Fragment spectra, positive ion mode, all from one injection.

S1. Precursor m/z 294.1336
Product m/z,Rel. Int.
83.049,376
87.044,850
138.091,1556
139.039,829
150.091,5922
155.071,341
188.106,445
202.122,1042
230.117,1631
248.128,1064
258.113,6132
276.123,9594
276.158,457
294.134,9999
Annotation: Ion C15H20NO5+, likely [M+H]+ of C15H19NO5; structure open. (p = 0.83). Elutes at 301 s.
Peak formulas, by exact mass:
  m/z 87.044 C4H7O2+
  m/z 138.091 C8H12NO+
  m/z 139.039 C7H7O3+
  m/z 150.091 C9H12NO+
  m/z 202.122 C13H16NO+
  m/z 230.117 C14H16NO2+
  m/z 248.128 C14H18NO3+
  m/z 258.113 C15H16NO3+
  m/z 276.123 C15H18NO4+
  m/z 294.134 precursor

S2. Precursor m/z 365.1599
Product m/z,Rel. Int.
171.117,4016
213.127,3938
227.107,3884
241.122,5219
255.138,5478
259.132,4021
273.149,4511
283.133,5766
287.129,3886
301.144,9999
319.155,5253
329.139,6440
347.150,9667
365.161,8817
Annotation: Ion C19H25O7+, likely [M+H]+ of C19H24O7; structure open. (p = 0.90). Elutes at 307 s.
Peak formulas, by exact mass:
  m/z 171.117 C13H15+
  m/z 213.127 C15H17O+
  m/z 227.107 C15H15O2+
  m/z 241.122 C16H17O2+
  m/z 255.138 C17H19O2+
  m/z 259.132 C16H19O3+
  m/z 273.149 C17H21O3+
  m/z 283.133 C18H19O3+
  m/z 301.144 C18H21O4+
  m/z 319.155 C18H23O5+
  m/z 329.139 C19H21O5+
  m/z 365.161 precursor

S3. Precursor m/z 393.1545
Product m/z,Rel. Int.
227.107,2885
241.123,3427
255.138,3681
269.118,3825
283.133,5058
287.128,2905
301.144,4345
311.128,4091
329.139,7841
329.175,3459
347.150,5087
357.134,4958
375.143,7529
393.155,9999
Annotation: Composition C20H25O8+; not identified further. (p = 1.00). Elutes at 301 s.
Peak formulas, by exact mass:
  m/z 227.107 C15H15O2+
  m/z 241.123 C16H17O2+
  m/z 255.138 C17H19O2+
  m/z 269.118 C17H17O3+
  m/z 283.133 C18H19O3+
  m/z 287.128 C17H19O4+
  m/z 301.144 C18H21O4+
  m/z 311.128 C19H19O4+
  m/z 329.139 C19H21O5+
  m/z 347.150 C19H23O6+
  m/z 357.134 C20H21O6+
  m/z 375.143 C20H23O7+
  m/z 393.155 precursor

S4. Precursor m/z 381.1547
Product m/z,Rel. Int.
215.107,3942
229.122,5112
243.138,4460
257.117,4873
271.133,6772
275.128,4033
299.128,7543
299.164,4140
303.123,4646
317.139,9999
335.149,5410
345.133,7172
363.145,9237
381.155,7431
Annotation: Ion C19H25O8+, likely [M+H]+ of C19H24O8; structure open. (p = 0.96). Elutes at 307 s.
Peak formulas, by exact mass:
  m/z 215.107 C14H15O2+
  m/z 229.122 C15H17O2+
  m/z 243.138 C16H19O2+
  m/z 257.117 C16H17O3+
  m/z 271.133 C17H19O3+
  m/z 275.128 C16H19O4+
  m/z 299.128 C18H19O4+
  m/z 303.123 C17H19O5+
  m/z 317.139 C18H21O5+
  m/z 335.149 C18H23O6+
  m/z 345.133 C19H21O6+
  m/z 363.145 C19H23O7+
  m/z 381.155 precursor

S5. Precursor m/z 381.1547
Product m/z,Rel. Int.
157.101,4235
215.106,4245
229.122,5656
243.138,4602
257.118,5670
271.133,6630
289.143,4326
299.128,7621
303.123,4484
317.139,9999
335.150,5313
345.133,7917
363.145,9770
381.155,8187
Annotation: Ion C19H25O8+, likely [M+H]+ of C19H24O8; structure open. (p = 0.95). Elutes at 300 s.
Peak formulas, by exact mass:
  m/z 157.101 C12H13+
  m/z 215.106 C14H15O2+
  m/z 229.122 C15H17O2+
  m/z 243.138 C16H19O2+
  m/z 257.118 C16H17O3+
  m/z 271.133 C17H19O3+
  m/z 289.143 C17H21O4+
  m/z 299.128 C18H19O4+
  m/z 303.123 C17H19O5+
  m/z 317.139 C18H21O5+
  m/z 335.150 C18H23O6+
  m/z 345.133 C19H21O6+
  m/z 363.145 C19H23O7+
  m/z 381.155 precursor

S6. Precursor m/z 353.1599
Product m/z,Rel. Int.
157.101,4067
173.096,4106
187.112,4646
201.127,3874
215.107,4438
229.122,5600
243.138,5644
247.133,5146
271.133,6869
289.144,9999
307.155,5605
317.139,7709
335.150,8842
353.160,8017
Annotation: Ion C18H25O7+, likely [M+H]+ of C18H24O7; structure open. (p = 0.92). Elutes at 311 s.
Peak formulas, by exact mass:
  m/z 157.101 C12H13+
  m/z 173.096 C12H13O+
  m/z 187.112 C13H15O+
  m/z 201.127 C14H17O+
  m/z 215.107 C14H15O2+
  m/z 229.122 C15H17O2+
  m/z 243.138 C16H19O2+
  m/z 247.133 C15H19O3+
  m/z 271.133 C17H19O3+
  m/z 289.144 C17H21O4+
  m/z 307.155 C17H23O5+
  m/z 317.139 C18H21O5+
  m/z 335.150 C18H23O6+
  m/z 353.160 precursor
Possible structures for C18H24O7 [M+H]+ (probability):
  CC1C(=O)OC2CC34C5CC(C(C)(C)C)C3C(O)OC4(C(=O)O5)C21O 0.07
  CC(O)C1OC(=O)CC2C1CC1OC(=O)C3(C)C(O)C4OC4C2(C)C13 (in silico) 0.07
  not listed 0.86

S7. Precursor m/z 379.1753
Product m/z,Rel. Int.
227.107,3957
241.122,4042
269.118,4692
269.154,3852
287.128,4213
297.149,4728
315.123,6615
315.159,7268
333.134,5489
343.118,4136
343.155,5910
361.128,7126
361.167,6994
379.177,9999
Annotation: Ion C20H27O7+, likely [M+H]+ of C20H26O7; structure open. (p = 0.92). Elutes at 314 s.
Peak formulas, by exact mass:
  m/z 227.107 C15H15O2+
  m/z 241.122 C16H17O2+
  m/z 269.118 C17H17O3+
  m/z 269.154 C18H21O2+
  m/z 287.128 C17H19O4+
  m/z 297.149 C19H21O3+
  m/z 315.123 C18H19O5+
  m/z 315.159 C19H23O4+
  m/z 333.134 C18H21O6+
  m/z 343.155 C20H23O5+
  m/z 379.177 precursor

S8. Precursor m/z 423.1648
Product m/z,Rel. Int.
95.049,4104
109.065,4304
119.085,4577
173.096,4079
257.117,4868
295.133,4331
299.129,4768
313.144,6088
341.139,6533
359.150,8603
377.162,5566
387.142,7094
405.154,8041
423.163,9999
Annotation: Ion C21H27O9+, likely [M+H]+ of C21H26O9; structure open. Likely class: Prenol lipids. (p = 0.95). Elutes at 300 s.
Peak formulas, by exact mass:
  m/z 95.049 C6H7O+
  m/z 109.065 C7H9O+
  m/z 119.085 C9H11+
  m/z 173.096 C12H13O+
  m/z 257.117 C16H17O3+
  m/z 295.133 C19H19O3+
  m/z 299.129 C18H19O4+
  m/z 313.144 C19H21O4+
  m/z 341.139 C20H21O5+
  m/z 359.150 C20H23O6+
  m/z 405.154 C21H25O8+
  m/z 423.163 precursor

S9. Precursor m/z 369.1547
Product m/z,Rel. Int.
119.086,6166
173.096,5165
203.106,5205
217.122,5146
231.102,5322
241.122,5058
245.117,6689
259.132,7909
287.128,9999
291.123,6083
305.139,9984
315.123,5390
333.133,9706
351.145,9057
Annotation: Ion C18H25O8+, likely [M+H]+ of C18H24O8; structure open. (p = 0.97). Elutes at 303 s.
Peak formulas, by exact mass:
  m/z 119.086 C9H11+
  m/z 173.096 C12H13O+
  m/z 203.106 C13H15O2+
  m/z 217.122 C14H17O2+
  m/z 231.102 C14H15O3+
  m/z 241.122 C16H17O2+
  m/z 245.117 C15H17O3+
  m/z 259.132 C16H19O3+
  m/z 287.128 C17H19O4+
  m/z 291.123 C16H19O5+
  m/z 305.139 C17H21O5+
  m/z 315.123 C18H19O5+
  m/z 333.133 C18H21O6+
  m/z 351.145 C18H23O7+

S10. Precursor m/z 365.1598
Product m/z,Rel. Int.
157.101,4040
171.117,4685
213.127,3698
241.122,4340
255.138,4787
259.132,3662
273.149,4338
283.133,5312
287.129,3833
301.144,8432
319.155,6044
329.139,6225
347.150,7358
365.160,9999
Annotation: Composition C19H25O7+; not identified further. (p = 1.00). Elutes at 314 s.
Peak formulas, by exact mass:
  m/z 157.101 C12H13+
  m/z 171.117 C13H15+
  m/z 213.127 C15H17O+
  m/z 241.122 C16H17O2+
  m/z 255.138 C17H19O2+
  m/z 273.149 C17H21O3+
  m/z 283.133 C18H19O3+
  m/z 301.144 C18H21O4+
  m/z 319.155 C18H23O5+
  m/z 329.139 C19H21O5+
  m/z 347.150 C19H23O6+
  m/z 365.160 precursor

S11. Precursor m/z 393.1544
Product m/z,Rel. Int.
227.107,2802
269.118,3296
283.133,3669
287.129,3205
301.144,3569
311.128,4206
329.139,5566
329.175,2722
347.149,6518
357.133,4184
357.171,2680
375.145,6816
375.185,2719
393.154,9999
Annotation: Composition C20H25O8+; not identified further. (p = 1.00). Elutes at 315 s.
Peak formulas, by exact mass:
  m/z 227.107 C15H15O2+
  m/z 269.118 C17H17O3+
  m/z 283.133 C18H19O3+
  m/z 287.129 C17H19O4+
  m/z 301.144 C18H21O4+
  m/z 311.128 C19H19O4+
  m/z 329.139 C19H21O5+
  m/z 347.149 C19H23O6+
  m/z 357.133 C20H21O6+
  m/z 375.145 C20H23O7+
  m/z 393.154 precursor

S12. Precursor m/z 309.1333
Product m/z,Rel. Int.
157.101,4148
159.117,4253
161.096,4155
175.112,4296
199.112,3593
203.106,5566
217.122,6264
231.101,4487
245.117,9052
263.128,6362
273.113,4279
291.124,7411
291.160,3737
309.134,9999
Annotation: Composition C16H21O6+; not identified further. (p = 1.00). Elutes at 310 s.
Peak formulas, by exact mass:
  m/z 157.101 C12H13+
  m/z 159.117 C12H15+
  m/z 161.096 C11H13O+
  m/z 175.112 C12H15O+
  m/z 199.112 C14H15O+
  m/z 203.106 C13H15O2+
  m/z 217.122 C14H17O2+
  m/z 231.101 C14H15O3+
  m/z 245.117 C15H17O3+
  m/z 263.128 C15H19O4+
  m/z 273.113 C16H17O4+
  m/z 291.124 C16H19O5+
  m/z 309.134 precursor

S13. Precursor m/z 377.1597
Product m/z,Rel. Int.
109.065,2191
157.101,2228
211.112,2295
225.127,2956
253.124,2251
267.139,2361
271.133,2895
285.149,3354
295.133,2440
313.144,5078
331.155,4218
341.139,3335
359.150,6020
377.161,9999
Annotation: Composition C20H25O7+; not identified further. (p = 1.00). Elutes at 318 s.
Peak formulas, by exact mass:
  m/z 109.065 C7H9O+
  m/z 157.101 C12H13+
  m/z 211.112 C15H15O+
  m/z 225.127 C16H17O+
  m/z 267.139 C18H19O2+
  m/z 271.133 C17H19O3+
  m/z 285.149 C18H21O3+
  m/z 295.133 C19H19O3+
  m/z 313.144 C19H21O4+
  m/z 331.155 C19H23O5+
  m/z 341.139 C20H21O5+
  m/z 359.150 C20H23O6+
  m/z 377.161 precursor

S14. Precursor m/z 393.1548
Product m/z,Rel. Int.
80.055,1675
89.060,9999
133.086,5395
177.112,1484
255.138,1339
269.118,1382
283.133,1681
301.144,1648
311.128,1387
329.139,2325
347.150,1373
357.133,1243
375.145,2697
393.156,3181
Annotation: Composition C20H25O8+; not identified further. (p = 0.98). Elutes at 308 s.
Peak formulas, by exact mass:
  m/z 89.060 C4H9O2+
  m/z 177.112 C8H17O4+
  m/z 255.138 C17H19O2+
  m/z 269.118 C17H17O3+
  m/z 283.133 C18H19O3+
  m/z 301.144 C18H21O4+
  m/z 311.128 C19H19O4+
  m/z 329.139 C19H21O5+
  m/z 357.133 C20H21O6+
  m/z 375.145 C20H23O7+
  m/z 393.156 precursor

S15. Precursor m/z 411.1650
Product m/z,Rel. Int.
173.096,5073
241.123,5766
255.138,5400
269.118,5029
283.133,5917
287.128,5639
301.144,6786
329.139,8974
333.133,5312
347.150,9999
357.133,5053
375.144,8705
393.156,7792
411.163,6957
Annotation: Composition C20H27O9+; not identified further. (p = 1.00). Elutes at 300 s.
Peak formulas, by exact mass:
  m/z 173.096 C12H13O+
  m/z 241.123 C16H17O2+
  m/z 255.138 C17H19O2+
  m/z 269.118 C17H17O3+
  m/z 283.133 C18H19O3+
  m/z 287.128 C17H19O4+
  m/z 301.144 C18H21O4+
  m/z 329.139 C19H21O5+
  m/z 333.133 C18H21O6+
  m/z 347.150 C19H23O6+
  m/z 357.133 C20H21O6+
  m/z 375.144 C20H23O7+
  m/z 411.163 precursor

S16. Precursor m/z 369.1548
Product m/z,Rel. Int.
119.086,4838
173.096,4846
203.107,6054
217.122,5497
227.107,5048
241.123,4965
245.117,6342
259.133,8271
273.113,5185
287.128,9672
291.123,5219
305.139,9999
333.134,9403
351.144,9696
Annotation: Ion C18H25O8+, likely [M+H]+ of C18H24O8; structure open. (p = 0.97). Elutes at 309 s.
Peak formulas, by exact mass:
  m/z 119.086 C9H11+
  m/z 173.096 C12H13O+
  m/z 203.107 C13H15O2+
  m/z 217.122 C14H17O2+
  m/z 227.107 C15H15O2+
  m/z 241.123 C16H17O2+
  m/z 245.117 C15H17O3+
  m/z 259.133 C16H19O3+
  m/z 273.113 C16H17O4+
  m/z 287.128 C17H19O4+
  m/z 291.123 C16H19O5+
  m/z 305.139 C17H21O5+
  m/z 333.134 C18H21O6+
  m/z 351.144 C18H23O7+

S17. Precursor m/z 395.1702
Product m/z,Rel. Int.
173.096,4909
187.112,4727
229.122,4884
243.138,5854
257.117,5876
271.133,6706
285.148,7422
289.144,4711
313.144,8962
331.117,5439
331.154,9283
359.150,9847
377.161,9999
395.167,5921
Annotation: Ion C20H27O8+, likely [M+H]+ of C20H26O8; structure open. Likely class: Prenol lipids. (p = 0.97). Elutes at 306 s.
Peak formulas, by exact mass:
  m/z 173.096 C12H13O+
  m/z 187.112 C13H15O+
  m/z 229.122 C15H17O2+
  m/z 243.138 C16H19O2+
  m/z 257.117 C16H17O3+
  m/z 271.133 C17H19O3+
  m/z 285.148 C18H21O3+
  m/z 289.144 C17H21O4+
  m/z 313.144 C19H21O4+
  m/z 331.117 C18H19O6+
  m/z 331.154 C19H23O5+
  m/z 359.150 C20H23O6+
  m/z 377.161 C20H25O7+
  m/z 395.167 precursor

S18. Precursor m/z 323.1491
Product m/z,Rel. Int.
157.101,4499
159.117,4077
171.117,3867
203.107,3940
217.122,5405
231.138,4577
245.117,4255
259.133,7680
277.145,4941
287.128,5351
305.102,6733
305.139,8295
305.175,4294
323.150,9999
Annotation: Ion C17H23O6+, likely [M+H]+ of C17H22O6; structure open. (p = 0.93). Elutes at 318 s.
Peak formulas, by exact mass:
  m/z 157.101 C12H13+
  m/z 159.117 C12H15+
  m/z 171.117 C13H15+
  m/z 203.107 C13H15O2+
  m/z 217.122 C14H17O2+
  m/z 231.138 C15H19O2+
  m/z 245.117 C15H17O3+
  m/z 259.133 C16H19O3+
  m/z 287.128 C17H19O4+
  m/z 305.139 C17H21O5+
  m/z 323.150 precursor

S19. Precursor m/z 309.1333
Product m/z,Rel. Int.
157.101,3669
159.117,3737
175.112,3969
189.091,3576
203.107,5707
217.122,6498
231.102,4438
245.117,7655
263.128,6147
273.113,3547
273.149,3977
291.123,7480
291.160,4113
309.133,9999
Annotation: Ion C16H21O6+, likely [M+H]+ of C16H20O6; structure open. (p = 0.96). Elutes at 317 s.
Peak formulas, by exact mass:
  m/z 157.101 C12H13+
  m/z 159.117 C12H15+
  m/z 175.112 C12H15O+
  m/z 189.091 C12H13O2+
  m/z 203.107 C13H15O2+
  m/z 217.122 C14H17O2+
  m/z 231.102 C14H15O3+
  m/z 245.117 C15H17O3+
  m/z 263.128 C15H19O4+
  m/z 273.113 C16H17O4+
  m/z 291.123 C16H19O5+
  m/z 309.133 precursor

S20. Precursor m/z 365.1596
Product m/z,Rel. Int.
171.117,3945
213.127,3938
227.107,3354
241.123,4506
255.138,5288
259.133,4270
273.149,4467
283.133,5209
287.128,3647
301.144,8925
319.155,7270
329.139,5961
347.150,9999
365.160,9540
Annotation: Composition C19H25O7+; not identified further. (p = 1.00). Elutes at 320 s.
Peak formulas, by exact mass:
  m/z 171.117 C13H15+
  m/z 213.127 C15H17O+
  m/z 227.107 C15H15O2+
  m/z 241.123 C16H17O2+
  m/z 255.138 C17H19O2+
  m/z 259.133 C16H19O3+
  m/z 273.149 C17H21O3+
  m/z 283.133 C18H19O3+
  m/z 287.128 C17H19O4+
  m/z 301.144 C18H21O4+
  m/z 319.155 C18H23O5+
  m/z 329.139 C19H21O5+
  m/z 347.150 C19H23O6+
  m/z 365.160 precursor

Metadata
Source given for the study: environmental samples
Instrument: Q Exactive
Study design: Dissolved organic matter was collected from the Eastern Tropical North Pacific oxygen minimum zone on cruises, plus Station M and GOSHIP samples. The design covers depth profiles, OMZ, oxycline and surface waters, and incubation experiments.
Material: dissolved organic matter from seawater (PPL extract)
Extract: solid phase extraction (PPL), methanol
Method: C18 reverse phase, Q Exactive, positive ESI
Title: Lab ETNP 2017 and 2018
